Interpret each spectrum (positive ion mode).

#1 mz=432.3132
56.0499 316 C3H6N+ | 57.0702 37 | 65.0603 20 | 71.0858 37 | 74.0238 431 C2H4NO2+ | 75.0265 291 C3H7S+ | 90.9745 28 | 95.0856 31 | 98.0452 24 | 102.0549 153 C4H8NO2+ | 149.0270 184 C5H9O3S+ | 151.0759 33 | 159.1341 26 | 166.0531 912 C5H12NO3S+ | 194.0842 26 | 206.0274 26 | 322.3108 168 C21H40NO+ | 368.3156 999 C22H42NO3+ | 391.2448 125 | 414.3005 29 | 432.3110 59 C23H46NO4S+ precursor
Interpretation: Likely formula C23H45NO4S ([M+H]+, ion C23H46NO4S+). Class: Carboxylic acids and derivatives. Elutes at 7.5 min.
Structure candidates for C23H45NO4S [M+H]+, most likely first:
  4-methylsulfinyl-2-(octadecanoylamino)butanoic acid, CCCCCCCCCCCCCCCCCC(=O)NC(CCS(C)=O)C(=O)O (in silico): 0.17
  none of these: 0.83

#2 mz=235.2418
55.0546 80 C4H7+ | 57.0703 73 C4H9+ | 67.0546 536 C5H7+ | 69.0702 157 C5H9+ | 71.0859 54 C5H11+ | 79.0544 61 C6H7+ | 81.0700 871 C6H9+ | 83.0855 145 C6H11+ | 85.1011 39 | 91.0542 61 | 93.0697 82 C7H9+ | 95.0855 999 C7H11+ | 97.1011 105 C7H13+ | 99.0805 33 | 105.0700 60 | 107.0854 64 C8H11+ | 109.1011 789 C8H13+ | 111.1172 29 | 119.0856 71 | 121.1013 84 | 123.0804 30 | 123.1168 421 C9H15+ | 133.1012 77 | 135.1162 84 C10H15+ | 137.0965 30 | 137.1323 152 C10H17+ | 147.1168 78 | 149.1322 42 C11H17+ | 151.1117 30 | 151.1483 95 C11H19+ | 161.1323 64 | 175.1481 53 | 191.1799 30 | 217.1953 215 | 220.1243 116 | 235.2414 279 C17H31+ precursor
Interpretation: Ion formula C17H31+; adduct and structure open. Elutes at 7.2 min.
Structure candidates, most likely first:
  heptadeca-8,10-dien-7-ol, CCCCCCC=CC=CC(O)CCCCCC as [M+H-H2O]+: 0.10
  heptadeca-9,11-dien-8-ol, CCCCCC=CC=CC(O)CCCCCCC as [M+H-H2O]+: 0.10
  heptadeca-7,9-dien-6-ol, CCCCCCCC=CC=CC(O)CCCCC as [M+H-H2O]+: 0.10
  3Z,6Z,9Z-Heptadecatriene, CCC=CCC=CCC=CCCCCCCC as [M+H]+: 0.08
  none of these: 0.62

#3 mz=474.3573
69.0701 13 C5H9+ | 91.0543 13 C7H7+ | 95.0854 13 C7H11+ | 109.1010 12 C8H13+ | 119.0492 40 C8H7O+ | 121.0649 13 C8H9O+ | 123.0436 10 C7H7O2+ | 135.1165 10 C10H15+ | 136.0756 999 C8H10NO+ | 147.0439 19 C9H7O2+ | 151.0752 71 C9H11O2+ | 165.0915 13 | 193.0857 205 C11H13O3+ | 210.1123 391 C11H16NO3+ | 400.3215 44
Interpretation: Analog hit: FA 18:1 amide of tyrosine | [M+H]+ | delta +28.0313 | +C2H4. Likely C29H47NO4, observed as [M+H]+. Likely change: C2H4 more (chain two carbons longer, or two methyls). The formula is firmer than the structure. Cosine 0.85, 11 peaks. Elutes at 7.2 min.

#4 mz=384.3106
55.0546 13 | 56.0499 119 C3H6N+ | 67.0546 21 | 69.0701 29 | 74.0602 394 C3H8NO+ | 81.0699 37 | 83.0856 19 | 93.0698 12 | 95.0853 37 | 97.1011 22 | 102.0549 415 C4H8NO2+ | 107.0853 19 | 109.1011 23 | 120.0654 999 C4H10NO3+ | 121.1009 27 | 135.1167 19 | 149.1328 11 | 265.2521 14 | 366.2969 24 | 384.3106 13 C22H42NO4+ precursor
Interpretation: Ion formula C22H42NO4+; adduct and structure open. Elutes at 7.4 min.

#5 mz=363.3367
149.1072 658 C9H13N2+ | 150.1154 18 | 345.3262 999 C23H41N2+ | 363.3366 732 C23H43N2O+ precursor
Interpretation: Likely formula C23H42N2O ([M+H]+, ion C23H43N2O+). Elutes at 7.1 min.

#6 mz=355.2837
55.0547 109 | 57.0339 56 | 57.0703 89 | 67.0545 226 | 69.0701 228 | 71.0857 61 | 79.0543 74 C6H7+ | 81.0700 490 C6H9+ | 83.0856 228 C6H11+ | 91.0540 55 C7H7+ | 93.0699 131 C7H9+ | 95.0855 467 C7H11+ | 97.0648 67 C6H9O+ | 97.1011 198 C7H13+ | 105.0699 65 C8H9+ | 107.0855 162 C8H11+ | 109.1011 341 C8H13+ | 111.1167 91 C8H15+ | 119.0853 95 C9H11+ | 121.1011 301 | 123.1167 239 C9H15+ | 133.1010 166 C10H13+ | 135.1167 192 C10H15+ | 137.1322 121 C10H17+ | 147.1167 111 C11H15+ | 149.1324 177 C11H17+ | 151.1482 97 C11H19+ | 161.1322 157 C12H17+ | 163.1479 190 C12H19+ | 165.1636 73 C12H21+ | 175.1480 153 C13H19+ | 189.1634 65 C14H21+ | 245.2263 468 C18H29+ | 263.2366 468 C18H31O+ | 337.2733 210 C21H37O3+ | 355.2818 999 C21H39O4+ precursor
Interpretation: Lipid MG 18:2 (C21H38O4, [M+H]+), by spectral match. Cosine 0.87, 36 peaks. Elutes at 7.5 min.

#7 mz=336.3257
55.0547 300 C4H7+ | 57.0339 276 C3H5O+ | 57.0703 165 C4H9+ | 67.0545 639 C5H7+ | 69.0701 601 C5H9+ | 71.0857 102 C5H11+ | 79.0544 153 C6H7+ | 81.0700 999 C6H9+ | 83.0856 516 C6H11+ | 91.0542 97 C7H7+ | 93.0698 218 C7H9+ | 95.0855 972 C7H11+ | 97.0648 101 C6H9O+ | 97.1011 364 C7H13+ | 105.0698 93 C8H9+ | 107.0854 217 C8H11+ | 109.1011 594 C8H13+ | 111.0804 76 C7H11O+ | 111.1166 108 C8H15+ | 119.0854 130 C9H11+ | 121.1010 243 | 123.1167 308 C9H15+ | 125.0960 68 C8H13O+ | 133.1011 181 C10H13+ | 135.1167 179 C10H15+ | 137.1324 121 C10H17+ | 147.1166 143 C11H15+ | 149.1323 116 C11H17+ | 161.1322 130 C12H17+ | 163.1477 106 C12H19+ | 175.1479 96 C13H19+ | 245.2263 110 | 263.2365 175 C18H31O+ | 301.2888 120 C22H37+ | 319.2993 187 C22H39O+ | 336.3257 140 C22H42NO+ precursor
Interpretation: Ion formula C22H42NO+; adduct and structure open. Elutes at 7.4 min.

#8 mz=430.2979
55.0548 13 | 56.0499 382 C3H6N+ | 57.0703 19 | 67.0543 13 | 71.0860 19 | 74.0238 464 C2H4NO2+ | 75.0265 282 C3H7S+ | 81.0699 33 | 83.0858 19 | 85.0648 21 | 95.0856 35 | 97.1011 21 | 102.0548 87 C4H8NO2+ | 104.0527 20 | 107.0853 19 | 109.1015 25 | 115.0366 18 | 123.0893 15 | 133.1004 17 | 148.0431 33 | 148.9975 58 | 149.0264 207 C5H9O3S+ | 150.0587 59 C5H12NO2S+ | 157.0168 34 | 166.0531 999 C5H12NO3S+ | 205.0232 102 | 292.2625 36 | 320.2944 132 C21H38NO+ | 323.2557 47 | 354.1538 15 | 366.2999 911 C22H40NO3+ | 381.2754 21 | 385.2097 19 | 412.3250 24
Interpretation: Likely formula C23H43NO4S ([M+H]+, ion C23H44NO4S+). Class: Carboxylic acids and derivatives. Elutes at 7.0 min.

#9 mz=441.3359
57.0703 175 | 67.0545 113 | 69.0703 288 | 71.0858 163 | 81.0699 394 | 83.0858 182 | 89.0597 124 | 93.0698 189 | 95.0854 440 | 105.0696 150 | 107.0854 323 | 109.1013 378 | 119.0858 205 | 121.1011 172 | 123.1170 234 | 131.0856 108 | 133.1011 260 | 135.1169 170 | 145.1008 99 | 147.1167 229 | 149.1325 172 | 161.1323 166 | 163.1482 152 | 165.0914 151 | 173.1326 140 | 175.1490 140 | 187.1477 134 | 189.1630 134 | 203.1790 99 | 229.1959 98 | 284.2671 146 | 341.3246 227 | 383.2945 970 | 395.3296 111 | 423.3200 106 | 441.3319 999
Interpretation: Unassigned. Elutes at 7.3 min.

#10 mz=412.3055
55.0547 24 | 57.0704 38 | 67.0545 25 | 69.0702 54 C5H9+ | 71.0858 33 | 81.0699 60 C6H9+ | 83.0854 42 C6H11+ | 84.0444 110 C4H6NO+ | 86.0964 999 C5H12N+ | 95.0854 57 C7H11+ | 97.1011 32 | 102.0549 85 C4H8NO2+ | 105.0699 10 | 107.0855 21 | 109.1011 31 | 111.1168 18 | 119.0855 12 | 121.1011 23 | 123.1167 18 | 130.0497 245 C5H8NO3+ | 132.1018 419 C6H14NO2+ | 133.1016 13 | 135.1170 17 | 141.1272 37 | 148.0603 258 C5H10NO4+ | 161.1321 13 | 245.2252 11 | 263.2366 13 | 299.2595 14 | 366.3364 243 | 394.3322 11 | 412.3087 46 C23H42NO5+ precursor
Interpretation: Likely formula C23H41NO5 ([M+H]+, ion C23H42NO5+). Class: Carboxylic acids and derivatives. Elutes at 7.3 min.

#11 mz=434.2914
57.0339 22 | 71.0857 23 | 81.0701 23 | 89.0056 25 | 95.0855 39 | 101.0596 26 | 109.1010 32 | 115.0212 24 | 119.0852 43 C9H11+ | 120.0115 35 | 121.1010 50 | 122.0271 34 | 132.0478 37 | 133.0318 50 | 139.1117 25 | 147.0803 109 C10H11O+ | 148.0424 94 | 149.0265 28 | 149.0958 70 C10H13O+ | 150.0580 39 | 161.0961 317 C11H13O+ | 167.1066 31 | 173.0956 25 | 179.0370 104 | 196.0638 62 | 207.0684 168 C14H9NO+• | 211.1480 34 | 224.0950 76 | 228.2323 56 C14H30NO+ | 251.1796 33 | 269.1898 287 C19H25O+ | 285.2424 56 C17H33O3+ | 297.1848 229 | 315.1953 999 C20H27O3+ | 326.2685 109 C19H36NO3+ | 358.2412 183
Interpretation: Likely formula C25H36O5 ([M+NH4]+, ion C25H40NO5+). Elutes at 6.8 min.

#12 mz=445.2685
69.0701 6 | 81.0699 11 C6H9+ | 95.0853 12 C7H11+ | 97.0257 12 C3H6NaO2+ | 105.0697 5 | 109.1012 8 C8H13+ | 121.1010 6 | 148.9973 103 C2H7NaO4P+ | 176.9923 9 C3H7NaO5P+ | 183.0418 5 | 205.0235 182 C5H11NaO5P+ | 337.2710 105 C19H38NaO3+ | 399.2249 23 | 445.2682 999 C21H43NaO6P+ precursor
Interpretation: Likely formula C21H43O6P ([M+Na]+, ion C21H43NaO6P+). Elutes at 7.3 min.
Structure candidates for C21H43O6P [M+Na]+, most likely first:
  CCCCCCCCCCCCCCCC1OCC(COP(=O)(O)OCC)O1 (in silico): 0.11
  CCCCCCCCCCCCCCCC1OCC(COP(=O)(OC)OC)O1: 0.09
  CCCCCCCCCCCCCCC=COCC(O)COP(=O)(O)OCC (in silico): 0.04
  none of these: 0.76

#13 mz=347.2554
57.0704 109 C4H9+ | 67.9937 12 | 71.0858 101 C5H11+ | 74.9692 12 | 75.9250 13 | 80.0424 12 | 85.1014 81 C6H13+ | 86.0576 12 | 89.0597 109 | 89.0643 18 | 133.0854 15 | 133.1012 16 C10H13+ | 151.0962 44 | 300.2117 17 | 347.2557 999 C20H36NaO3+ precursor
Interpretation: Ion formula C20H36NaO3+; adduct and structure open. Another ion of the same compound would help confirm this. Elutes at 7.4 min.

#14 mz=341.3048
55.0547 175 C4H7+ | 57.0339 86 C3H5O+ | 57.0703 289 C4H9+ | 67.0545 374 C5H7+ | 69.0701 341 C5H9+ | 71.0858 222 C5H11+ | 75.0441 51 | 79.0543 27 C6H7+ | 81.0700 729 C6H9+ | 83.0856 487 C6H11+ | 85.0648 55 C5H9O+ | 85.1012 140 C6H13+ | 89.0594 17 | 93.0695 29 C7H9+ | 95.0854 999 C7H11+ | 97.1011 587 C7H13+ | 99.0803 126 C6H11O+ | 107.0852 18 C8H11+ | 109.1011 571 C8H13+ | 111.1167 268 C8H15+ | 113.0958 13 C7H13O+ | 121.1010 20 | 123.1167 249 C9H15+ | 125.1323 39 C9H17+ | 137.1323 112 C10H17+ | 139.1480 14 C10H19+ | 151.1477 42 C11H19+ | 165.1637 28 C12H21+ | 179.1795 21 C13H23+ | 193.1954 17 | 249.2576 40 C18H33+ | 267.2679 426 C18H35O+ | 277.2158 16 | 285.2778 21 | 295.2268 24 | 341.3044 348 C21H41O3+ precursor
Interpretation: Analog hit: MG 18:1 | [M+H-H2O]+ | delta +2.0157 | +H2. Ion formula C21H41O3+. Probably two more hydrogens (a reduced form); the site is not known. The scaffold is a hypothesis. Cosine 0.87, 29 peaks. Elutes at 7.0 min.

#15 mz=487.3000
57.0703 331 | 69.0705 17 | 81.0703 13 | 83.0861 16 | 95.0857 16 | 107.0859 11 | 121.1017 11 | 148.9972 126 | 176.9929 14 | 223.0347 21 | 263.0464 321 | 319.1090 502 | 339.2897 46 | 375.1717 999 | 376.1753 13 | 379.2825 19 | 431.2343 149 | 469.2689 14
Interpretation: Unassigned. Elutes at 7.3 min.

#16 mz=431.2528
56.0500 10 | 57.0703 11 C4H9+ | 71.0857 12 C5H11+ | 74.0237 13 | 75.0267 9 | 81.0700 6 | 85.1014 6 | 89.0595 19 C4H9O2+ | 95.0854 6 | 97.0259 10 C3H6NaO2+ | 133.0857 6 | 148.9974 108 C2H7NaO4P+ | 166.0531 29 | 167.0562 9 | 176.9923 9 C3H7NaO5P+ | 191.1060 6 | 205.0235 162 C5H11NaO5P+ | 255.2093 6 | 273.2198 7 | 323.2556 111 C18H36NaO3+ | 367.3029 26 | 385.2104 26 C18H35NaO5P+ | 403.2194 7 | 431.2526 999 C20H41NaO6P+ precursor
Interpretation: Likely formula C20H41O6P ([M+Na]+, ion C20H41NaO6P+). Elutes at 6.9 min.

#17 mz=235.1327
55.0546 43 C4H7+ | 57.0703 39 | 67.0546 19 C5H7+ | 69.0701 179 C5H9+ | 81.0700 42 C6H9+ | 93.0697 20 C7H9+ | 95.0855 37 C7H11+ | 105.0697 17 C8H9+ | 107.0853 20 C8H11+ | 109.1010 14 C8H13+ | 119.0490 27 C8H7O+ | 121.0647 15 C8H9O+ | 121.1007 17 | 123.0439 876 C7H7O2+ | 133.0646 27 C9H9O+ | 133.1010 15 | 135.0800 14 C9H11O+ | 137.0596 133 C8H9O2+ | 147.0441 33 C9H7O2+ | 147.0805 18 | 147.1167 16 | 149.0596 383 C9H9O2+ | 151.0388 128 | 151.0750 18 | 160.0515 14 | 161.0596 572 C10H9O2+ | 162.0675 16 | 163.0753 160 C10H11O2+ | 164.0465 34 | 165.0545 193 C9H9O3+ | 175.0752 264 C11H11O2+ | 177.0910 17 C11H13O2+ | 179.0696 20 | 207.1378 65 C13H19O2+ | 217.1219 124 C14H17O2+ | 235.1326 999 C14H19O3+ precursor
Interpretation: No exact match. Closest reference: Zeranol, CC1CCCC(O)CCCCCc2cc(O)cc(O)c2C(=O)O1 ([M+H-H2O]+ 305.1747), shifted by -70.0419 (-C4H6O). That gives C14H19O3+. The scaffold is a hypothesis. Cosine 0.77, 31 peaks. Elutes at 6.9 min.

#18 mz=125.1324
53.0027 15 | 55.0183 15 | 55.0547 281 C4H7+ | 57.0703 75 C4H9+ | 67.0545 23 | 69.0701 999 C5H9+ | 79.0544 33 | 81.0701 38 | 83.0492 29 | 83.0856 213 C6H11+ | 84.9597 31 | 97.1011 23 | 107.0853 19 | 116.9721 12
Interpretation: Ion formula C9H17+; adduct and structure open. Elutes at 7.2 min.

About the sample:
Source given for the study: environmental samples
Acquired on: Q Exactive
Method: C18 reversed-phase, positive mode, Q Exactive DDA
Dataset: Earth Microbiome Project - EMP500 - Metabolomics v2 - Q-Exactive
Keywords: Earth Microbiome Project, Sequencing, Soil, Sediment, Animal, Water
